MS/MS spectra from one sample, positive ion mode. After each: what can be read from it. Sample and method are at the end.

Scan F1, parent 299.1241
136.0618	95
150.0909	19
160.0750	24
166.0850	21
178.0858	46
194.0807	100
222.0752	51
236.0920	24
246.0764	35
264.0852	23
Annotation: Composition C13H19N2O6+; not identified further. Elutes at 3.6 min.

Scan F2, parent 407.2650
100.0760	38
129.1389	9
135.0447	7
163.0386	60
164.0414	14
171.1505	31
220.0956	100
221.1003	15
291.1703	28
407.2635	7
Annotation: Ion C21H35N4O4+, likely [M+H]+ of C21H34N4O4; structure open. Elutes at 3.2 min.

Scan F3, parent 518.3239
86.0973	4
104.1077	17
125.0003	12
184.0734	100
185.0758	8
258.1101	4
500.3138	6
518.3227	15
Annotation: Level 3: LPC 18:3 | C26H48NO7P | [M+H]+. Elutes at 8.1 min.

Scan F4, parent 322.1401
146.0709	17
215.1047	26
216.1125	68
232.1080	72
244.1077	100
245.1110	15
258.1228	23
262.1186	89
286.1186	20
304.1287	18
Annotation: Ion C15H20N3O5+, likely [M+H]+ of C15H19N3O5; structure open. Elutes at 3.6 min.

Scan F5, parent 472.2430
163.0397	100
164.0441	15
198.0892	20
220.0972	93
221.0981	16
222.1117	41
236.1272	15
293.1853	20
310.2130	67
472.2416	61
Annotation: Ion C25H34N3O6+, likely [M+H]+ of C25H33N3O6; structure open. Elutes at 4.5 min.
Possible structures for C25H33N3O6 [M+H]+ (probability): 0.38 O=C(C=Cc1ccc(O)c(O)c1)NCCCNCCCCNC(=O)CCc1ccc(O)c(O)c1 | 0.04 O=C(C=Cc1ccc(O)c(O)c1)NCCCCNCCCNC(=O)CCc1ccc(O)c(O)c1 | 0.58 something else

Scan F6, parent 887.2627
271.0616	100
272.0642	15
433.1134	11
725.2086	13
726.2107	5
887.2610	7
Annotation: Ion C42H47O21+, likely [M]+ of C42H47O21; structure open. Elutes at 5.0 min.
Possible structures for C42H47O21 [M]+ (probability): 0.46 Pelargonidin 3-(4'''-p-coumarylrutinoside)-5-glucoside, CC1OC(OCC2OC(Oc3cc4c(OC5OC(CO)C(O)C(O)C5O)cc(O)cc4[o+]c3-c3ccc(O)cc3)C(O)C(O)C2O)C(O)C(O)C1OC(=O)C=Cc1ccc(O)cc1 | 0.54 something else

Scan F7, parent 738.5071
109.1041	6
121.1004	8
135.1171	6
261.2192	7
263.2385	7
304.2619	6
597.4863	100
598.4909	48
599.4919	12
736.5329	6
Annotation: [M+H]+ of PE 36:5, C41H72NO8P (rule-based lipid annotation). Only the total of carbons and double bonds is known. Elutes at 12.6 min.

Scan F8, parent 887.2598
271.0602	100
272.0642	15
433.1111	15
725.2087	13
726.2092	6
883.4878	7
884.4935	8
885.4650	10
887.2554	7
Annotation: Level 3: related to the [M]+ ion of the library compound, COc1cc(-c2[o+]c3cccc(OC4OC(CO)C(O)C(O)C4O)c3cc2OC2OC(COC3OC(C)C(OC(=O)C=Cc4ccc(O)cc4)C(O)C3O)C(O)C(O)C2O)cc(O)c1O, with -CH2O (-30.0106 Da). That gives C42H47O21+. The link is tentative. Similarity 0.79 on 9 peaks. Elutes at 5.3 min.

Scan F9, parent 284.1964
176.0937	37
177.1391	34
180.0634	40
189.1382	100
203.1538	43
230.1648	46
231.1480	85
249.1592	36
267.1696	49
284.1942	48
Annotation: Ion C14H26N3O3+, likely [M+H]+ of C14H25N3O3; structure open. Class: Diazines. Elutes at 3.5 min.

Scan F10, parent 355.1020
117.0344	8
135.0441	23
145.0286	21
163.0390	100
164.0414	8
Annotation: Putatively Chlorogenic Acid (C16H18O9, [M+H]+): O=C(C=Cc1ccc(O)c(O)c1)OC1CC(O)(C(=O)O)CC(O)C1O The isomer Cryptochlorogenic acid (O=C(C=Cc1ccc(O)c(O)c1)OC1C(O)CC(O)(C(=O)O)CC1O) fits about as well. Elutes at 3.7 min.

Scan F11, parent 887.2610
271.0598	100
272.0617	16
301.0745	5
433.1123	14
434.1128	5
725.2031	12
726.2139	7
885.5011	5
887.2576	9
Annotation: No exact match. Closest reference: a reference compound, COc1cc(-c2[o+]c3cccc(OC4OC(CO)C(O)C(O)C4O)c3cc2OC2OC(COC3OC(C)C(OC(=O)C=Cc4ccc(O)cc4)C(O)C3O)C(O)C(O)C2O)cc(O)c1O ([M]+ 917.2710), shifted by -30.0106 (-CH2O). Ion formula C42H47O21+. The formula is firmer than the structure. Elutes at 4.8 min.

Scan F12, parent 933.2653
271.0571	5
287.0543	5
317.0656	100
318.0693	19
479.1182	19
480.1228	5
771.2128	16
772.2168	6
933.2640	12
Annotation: C43H49O23, seen as [M]+. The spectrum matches Petunidin-3-coumaroyl rutinoside-5-glucoside, COc1cc(-c2[o+]c3cc(O)cc(OC4OC(CO)C(O)C(O)C4O)c3cc2OC2OC(COC3OC(C)C(OC(=O)C=Cc4ccc(O)cc4)C(O)C3O)C(O)C(O)C2O)cc(O)c1O (MSI level 2). Stereochemistry is not determined. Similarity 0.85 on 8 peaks. Elutes at 4.9 min.

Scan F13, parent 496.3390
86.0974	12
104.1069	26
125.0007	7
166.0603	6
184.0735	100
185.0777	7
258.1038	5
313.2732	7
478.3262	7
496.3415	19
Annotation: Level 3: LPC 16:0 | C24H50NO7P | [M+H]+. Elutes at 8.7 min.

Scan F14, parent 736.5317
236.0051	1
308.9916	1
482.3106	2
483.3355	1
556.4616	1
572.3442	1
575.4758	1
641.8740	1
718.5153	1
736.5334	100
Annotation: [M+H]+ of PC O-34:6, C42H74NO7P (rule-based lipid annotation). Elutes at 12.5 min.

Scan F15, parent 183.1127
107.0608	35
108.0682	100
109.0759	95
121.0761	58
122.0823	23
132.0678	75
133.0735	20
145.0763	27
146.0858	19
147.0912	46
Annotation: Ion C9H15N2O2+, likely [M+H]+ of C9H14N2O2; structure open. Class: Diazines. Elutes at 3.6 min.

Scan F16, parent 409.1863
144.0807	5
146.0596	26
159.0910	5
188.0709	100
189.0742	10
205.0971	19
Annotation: Composition C22H25N4O4+; not identified further. Class: Indoles and derivatives. Elutes at 2.8 min.
Possible structures for C11H12N2O2 [2M+H]+ (probability): 0.30 Tryptophan, NC(Cc1c[nH]c2ccccc12)C(=O)O | 0.70 something else

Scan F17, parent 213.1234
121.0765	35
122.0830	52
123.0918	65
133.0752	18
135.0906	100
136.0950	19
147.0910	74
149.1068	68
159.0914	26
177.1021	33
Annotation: Ion C10H17N2O3+, likely [M+H]+ of C10H16N2O3; structure open. Class: Diazines. Elutes at 3.1 min.
Possible structures for C10H16N2O3 [M+H]+ (probability): 0.13 4-(5,6-dimethylpyrazin-2-yl)butane-1,2,3-triol, Cc1ncc(CC(O)C(O)CO)nc1C | 0.06 Cc1cnc(C)c(CC(O)C(O)CO)n1 (in silico) | 0.03 Cc1cnc(CC(O)C(O)CO)c(C)n1 (in silico) | 0.78 something else

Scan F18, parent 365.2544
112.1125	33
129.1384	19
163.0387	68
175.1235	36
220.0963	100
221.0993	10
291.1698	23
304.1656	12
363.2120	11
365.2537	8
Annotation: Ion C19H33N4O3+, likely [M+H]+ of C19H32N4O3; structure open. Elutes at 4.1 min.
Possible structures for C19H32N4O3 [M+H]+ (probability): 0.21 COC(=O)c1ccc(C(=O)NCCCNCCCCNCCCN)cc1 | 0.15 NCCCNCCCCNCCCNC(=O)C=Cc1ccc(O)c(O)c1 (in silico) | 0.64 something else

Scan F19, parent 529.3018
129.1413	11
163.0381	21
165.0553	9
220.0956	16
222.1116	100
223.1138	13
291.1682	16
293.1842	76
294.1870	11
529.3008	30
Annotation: Ion C28H41N4O6+, likely [M+H]+ of C28H40N4O6; structure open. Class: Phenols. Elutes at 4.0 min.

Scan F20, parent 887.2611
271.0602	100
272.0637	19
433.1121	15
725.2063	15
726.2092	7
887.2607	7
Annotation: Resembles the [M]+ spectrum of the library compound (COc1cc(-c2[o+]c3cccc(OC4OC(CO)C(O)C(O)C4O)c3cc2OC2OC(COC3OC(C)C(OC(=O)C=Cc4ccc(O)cc4)C(O)C3O)C(O)C(O)C2O)cc(O)c1O, m/z 917.2710); the precursor differs by -CH2O. Ion formula C42H47O21+. Elutes at 4.9 min.

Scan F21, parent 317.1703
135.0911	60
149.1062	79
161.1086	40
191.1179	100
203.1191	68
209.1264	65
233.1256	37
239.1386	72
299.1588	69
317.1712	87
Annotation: Ion C14H25N2O6+, likely [M+H]+ of C14H24N2O6; structure open. Class: Diazines. Elutes at 3.0 min.
Possible structures for C14H24N2O6 [M+H]+ (probability): 0.14 CC(c1cnc(C(C)C(O)C(O)CO)cn1)C(O)C(O)CO | 0.86 something else

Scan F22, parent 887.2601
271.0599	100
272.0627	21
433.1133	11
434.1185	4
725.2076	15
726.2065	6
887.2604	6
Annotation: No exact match. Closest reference: a known compound, COc1cc(-c2[o+]c3cccc(OC4OC(CO)C(O)C(O)C4O)c3cc2OC2OC(COC3OC(C)C(OC(=O)C=Cc4ccc(O)cc4)C(O)C3O)C(O)C(O)C2O)cc(O)c1O ([M]+ 917.2710), shifted by -30.0106 (-CH2O). That gives C42H47O21+. Elutes at 4.9 min.

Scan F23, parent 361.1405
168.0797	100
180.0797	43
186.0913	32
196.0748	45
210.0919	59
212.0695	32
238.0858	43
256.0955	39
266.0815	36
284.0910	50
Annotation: Ion C18H21N2O6+, likely [M+H]+ of C18H20N2O6; structure open. Elutes at 4.6 min.

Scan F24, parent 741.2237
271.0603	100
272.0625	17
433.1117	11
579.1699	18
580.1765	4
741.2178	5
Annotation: Composition C33H41O19+; not identified further. Class: Flavonoids. Elutes at 4.0 min.
Possible structures (probability): 0.15 Pelargonidin 3-robinobioside-5-glucoside, CC1OC(OCC2OC(Oc3cc4c(OC5OC(CO)C(O)C(O)C5O)cc(O)cc4[o+]c3-c3ccc(O)cc3)C(O)C(O)C2O)C(O)C(O)C1O as [M]+ | 0.06 CC1OC(OC2C(Oc3cc(O)c4c(=O)cc(-c5ccc(OC6OC(CO)C(O)C(O)C6O)cc5)oc4c3)OC(CO)C(O)C2O)C(O)C(O)C1O as [M+H]+ | 0.03 CC1OC(OCC2OC(Oc3cc4c(O)cc(OC5OC(CO)C(O)C(O)C5O)cc4[o+]c3-c3ccc(O)cc3)C(O)C(O)C2O)C(O)C(O)C1O as [M]+ | 0.76 something else

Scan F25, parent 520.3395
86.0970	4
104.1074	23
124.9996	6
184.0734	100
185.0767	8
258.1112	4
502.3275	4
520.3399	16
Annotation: lysophosphatidylcholine; LPC 18:2; C26H50NO7P; [M+H]+. Elutes at 8.5 min.

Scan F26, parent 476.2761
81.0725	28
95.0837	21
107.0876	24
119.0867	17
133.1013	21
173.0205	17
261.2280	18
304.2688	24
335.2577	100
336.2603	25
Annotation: Fragments are those of a lysophosphatidylethanolamine. Mass fits LPE 18:3, C23H42NO7P, as [M+H]+. Elutes at 8.1 min.

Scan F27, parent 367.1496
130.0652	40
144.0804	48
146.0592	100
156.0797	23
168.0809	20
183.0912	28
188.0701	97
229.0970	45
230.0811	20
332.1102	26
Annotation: Level 3: C17H22N2O7 | [M+H]+ | 1-beta-D-Glucopyranosyl-L-tryptophan or isomer | NC(Cc1cn(C2OC(CO)C(O)C(O)C2O)c2ccccc12)C(=O)O. Class: Nucleosides, nucleotides, and analogues / Nucleoside and nucleotide analogues. Elutes at 3.3 min.

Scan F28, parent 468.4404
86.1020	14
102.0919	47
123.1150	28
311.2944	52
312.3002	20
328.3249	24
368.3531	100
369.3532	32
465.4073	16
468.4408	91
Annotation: Composition C29H58NO3+; not identified further. Elutes at 10.1 min.
Possible structures for C29H57NO3 [M+H]+ (probability): 0.19 CCCCCCCCCCCCCCCCCC(=O)OCCN1C(C)(C)CC(O)CC1(C)C | 0.81 something else

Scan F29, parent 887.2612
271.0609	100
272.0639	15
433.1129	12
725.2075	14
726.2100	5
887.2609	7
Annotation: Ion C42H47O21+, likely [M]+ of C42H47O21; structure open. Elutes at 5.0 min.
Possible structures for C42H47O21 [M]+ (probability): 0.46 Pelargonidin 3-(4'''-p-coumarylrutinoside)-5-glucoside, CC1OC(OCC2OC(Oc3cc4c(OC5OC(CO)C(O)C(O)C5O)cc(O)cc4[o+]c3-c3ccc(O)cc3)C(O)C(O)C2O)C(O)C(O)C1OC(=O)C=Cc1ccc(O)cc1 | 0.54 something else

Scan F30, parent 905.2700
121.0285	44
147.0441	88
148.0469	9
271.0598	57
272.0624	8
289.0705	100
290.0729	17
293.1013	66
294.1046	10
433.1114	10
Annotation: Ion C42H49O22+, likely [M+H]+ of C42H48O22; structure open. Elutes at 5.1 min.
Possible structures for C42H48O22 [M+H]+ (probability): 0.13 CC1OC(OCC2OC(OC3=C(c4ccc(O)c(O)c4)OC4=CC(O)C=C(OC5OC(CO)C(O)C(O)C5O)C4=C3)C(O)C(O)C2O)C(O)C(O)C1OC(=O)C=Cc1ccc(O)cc1 (in silico) | 0.87 something else

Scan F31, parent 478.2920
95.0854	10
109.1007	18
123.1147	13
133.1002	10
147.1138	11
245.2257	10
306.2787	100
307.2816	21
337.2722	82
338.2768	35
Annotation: Level 3: LPE 18:2 | C23H44NO7P | [M+H]+. Double-bond position and branching are not determined. Elutes at 8.3 min.

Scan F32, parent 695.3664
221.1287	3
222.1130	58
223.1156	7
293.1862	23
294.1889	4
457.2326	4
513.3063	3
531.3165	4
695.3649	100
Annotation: Ion C37H51N4O9+, likely [M+H]+ of C37H50N4O9; structure open. Elutes at 4.9 min.
Possible structures for C37H50N4O9 [M+H]+ (probability): 0.19 NCCCN(CCCCN(CCCNC(=O)CCc1ccc(O)c(O)c1)C(=O)CCc1ccc(O)c(O)c1)C(=O)CCc1ccc(O)c(O)c1 | 0.19 O=C(CCc1ccc(O)c(O)c1)NCCCNCCCCN(CCCNC(=O)CCc1ccc(O)c(O)c1)C(=O)CCc1ccc(O)c(O)c1 (in silico) | 0.62 something else

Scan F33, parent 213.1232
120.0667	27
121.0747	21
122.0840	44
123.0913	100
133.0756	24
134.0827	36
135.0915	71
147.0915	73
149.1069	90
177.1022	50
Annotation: Ion C10H17N2O3+, likely [M+H]+ of C10H16N2O3; structure open. Class: Diazines. Elutes at 3.6 min.
Possible structures for C10H16N2O3 [M+H]+ (probability): 0.13 4-(5,6-dimethylpyrazin-2-yl)butane-1,2,3-triol, Cc1ncc(CC(O)C(O)CO)nc1C | 0.06 Cc1cnc(C)c(CC(O)C(O)CO)n1 (in silico) | 0.03 Cc1cnc(CC(O)C(O)CO)c(C)n1 (in silico) | 0.78 something else

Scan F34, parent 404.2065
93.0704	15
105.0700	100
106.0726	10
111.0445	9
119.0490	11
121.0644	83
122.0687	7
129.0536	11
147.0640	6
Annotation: Ion C22H30NO6+, likely [M+NH4]+ of C22H26O6; structure open. Elutes at 7.4 min.
Possible structures for C22H26O6 [M+NH4]+ (probability): 0.47 Cc1ccc(C2OC3COC(c4ccc(C)cc4)OC3C(C(O)CO)O2)cc1 | 0.09 Cc1ccc(C2OCC(C(O)C(O)C3COC(c4ccc(C)cc4)O3)O2)cc1 | 0.04 Cc1ccccc1C1OC2COC(c3ccccc3C)OC2C(C(O)CO)O1 | 0.03 Cc1ccc(C2OCC(C3OC(c4ccc(C)cc4)OC3C(O)CO)O2)cc1 | 0.37 something else

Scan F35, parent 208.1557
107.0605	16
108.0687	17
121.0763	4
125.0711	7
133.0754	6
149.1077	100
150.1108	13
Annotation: Ion C10H18N5+, likely [M+H]+ of C10H17N5; structure open. Elutes at 3.8 min.

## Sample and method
Organism or sample type: Solanum tuberosum
Mass spectrometer: maXis Impact
Preparation in this study: Potato samples processed by six cooking methods, extracted, 5 ul injected on C18 reversed-phase UHPLC, Bruker maXis Impact, positive-mode LC-MS/MS.
Material: potato tuber
Strain: Atlantic
Method: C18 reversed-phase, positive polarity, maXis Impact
Treatment: Fries
Flesh color: White
Study: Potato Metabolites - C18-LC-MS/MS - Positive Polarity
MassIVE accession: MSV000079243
